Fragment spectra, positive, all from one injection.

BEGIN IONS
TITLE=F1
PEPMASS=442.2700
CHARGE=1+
72.081 560 C4H10N+
81.089 54
86.097 68 C5H12N+
107.049 143 C7H7O+
107.935 55
117.866 62
205.134 141 C12H17N2O+
206.118 999 C12H16NO2+
309.692 70
442.271 456 precursor
END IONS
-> Ion C25H36N3O4+, likely [M+H]+ of C25H35N3O4; structure open. Likely class: Phenols. RT = 2.8 min.
Possible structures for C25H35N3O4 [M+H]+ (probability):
  0.17 NCCCCN(CCCNC(=O)CCc1ccc(O)cc1)C(=O)CCc1ccc(O)cc1 (in silico)
  0.03 O=C(CCc1ccc(O)cc1)NCCCCNCCCNC(=O)CCc1ccc(O)cc1 (in silico)
  0.80 not listed

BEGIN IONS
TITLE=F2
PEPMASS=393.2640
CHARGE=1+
81.070 41 C6H9+
107.086 92 C8H11+
119.086 74 C9H11+
133.101 141 C10H13+
135.117 67 C10H15+
145.101 79 C11H13+
157.101 70 C12H13+
159.117 77 C12H15+
183.116 67 C14H15+
189.127 65 C13H17O+
283.206 41 C20H27O+ loss of C3H10O4
295.205 88 C21H27O+ loss of C2H10O4
311.235 41
321.221 71 C23H29O+ loss of H8O4
339.233 82 C23H31O2+ loss of 3 H2O
345.244 75
375.252 72 C23H35O4+ loss of H2O
393.264 999 precursor
END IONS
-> Tentative composition C23H37O5+. RT = 3.1 min

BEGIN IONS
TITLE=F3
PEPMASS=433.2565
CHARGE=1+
240.925 10
415.245 344 C23H36NaO5+ loss of H2O
416.248 55
433.257 999 precursor
END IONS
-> Composition C23H38NaO6+; not identified further. RT = 3.1 min

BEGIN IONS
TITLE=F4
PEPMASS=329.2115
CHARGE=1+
85.065 73 C5H9O+
105.070 82 C8H9+
105.926 65
112.032 66
147.118 99 C11H15+ loss of C10H14O3
157.101 95 C12H13+ loss of C9H16O3
159.081 118 C11H11O+ loss of C10H18O2
175.112 85 C12H15O+ loss of C9H14O2
196.123 79
269.190 133 C19H25O+ loss of C2H4O2
287.200 299 C19H27O2+ loss of C2H2O
293.191 95 C21H25O+ loss of 2 H2O
311.200 306 C21H27O2+ loss of H2O
329.211 999 precursor
END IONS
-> Composition C21H29O3+; not identified further. RT = 3.2 min

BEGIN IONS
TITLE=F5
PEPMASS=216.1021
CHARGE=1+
91.054 606 C7H7+ loss of C6H7NO2
107.955 36
117.070 152 C9H9+ loss of C4H5NO2
129.069 42 C10H9+ loss of C3H5NO2
143.086 37 C11H11+ loss of C2H3NO2
155.073 95 C11H9N+•
156.081 223 C11H10N+ loss of C2H4O2
157.026 134
172.076 72 C11H10NO+ loss of C2H4O
173.084 155 C11H11NO+•
174.091 166 C11H12NO+ loss of C2H2O
184.823 42
198.091 79 C13H12NO+ loss of H2O
198.185 53
216.102 999 precursor
END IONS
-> Composition C13H14NO2+; not identified further. RT = 3.5 min

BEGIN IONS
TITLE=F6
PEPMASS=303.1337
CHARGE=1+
124.076 162 C7H10NO+ loss of C9H9NO3
180.102 625 C10H14NO2+ loss of C6H5NO2
212.108 21
225.165 32
228.088 21
229.133 170 C14H17N2O+ loss of C2H2O3
243.113 115 C14H15N2O2+ loss of C2H4O2
243.174 20
257.128 999 C15H17N2O2+ loss of CH2O2
258.133 99
259.144 30
259.169 21
285.123 393 C16H17N2O3+ loss of H2O
285.187 30
286.126 24
303.136 144 precursor
END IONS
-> Ion C16H19N2O4+, likely [M+H]+ of C16H18N2O4; structure open. RT = 3.6 min.
Possible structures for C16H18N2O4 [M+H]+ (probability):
  0.17 C=CC1=C(C)C(=CC2=C(C)C(CCC(=O)O)C(=O)N2)NC1=O
  0.83 not listed

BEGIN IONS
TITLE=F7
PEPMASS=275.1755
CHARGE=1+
55.055 31
81.069 34
83.086 56 C6H11+ loss of C10H12N2O2
95.086 31
105.070 44 C8H9+ loss of C8H14N2O2
107.086 27
108.081 70 C7H10N+ loss of C9H13NO2
119.086 61 C9H11+ loss of C7H12N2O2
126.091 142 C7H12NO+ loss of C9H11NO
133.101 41 C10H13+ loss of C6H10N2O2
147.117 56 C11H15+ loss of C5H8N2O2
150.091 999 C9H12NO+ loss of C7H11NO
151.095 33
233.165 42 C14H21N2O+ loss of C2H2O
247.181 28
248.136 33
275.174 119 precursor
END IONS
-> Tentative composition C16H23N2O2+. RT = 3.7 min

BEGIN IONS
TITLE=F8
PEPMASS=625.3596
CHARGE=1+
126.092 72 C7H12NO+
150.829 49
199.081 53 C6H15O7+
201.109 50
205.055 51
231.111 62
285.159 62 C17H21N2O2+
301.156 372 C17H21N2O3+
329.151 58 C18H21N2O4+
343.166 395 C19H23N2O4+
344.173 973 C19H24N2O4+•
345.176 92
432.317 50
468.248 999 C26H34N3O5+ loss of C8H15NO2
469.251 107
592.512 59
593.332 413 C33H45N4O6+ loss of CH4O
594.338 100
END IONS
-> Ion C34H49N4O7+, likely [M+H]+ of C34H48N4O7; structure open. Likely class: Tetrapyrroles and derivatives. RT = 3.8 min

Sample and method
Source: Rattus norvegicus
Mass spectrometer: Q Exactive
Extract: 50% MeOH
Method: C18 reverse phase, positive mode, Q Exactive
Setting: site MI
Material: cecum
Title: CMI - SEED - Cecum Metabolomics
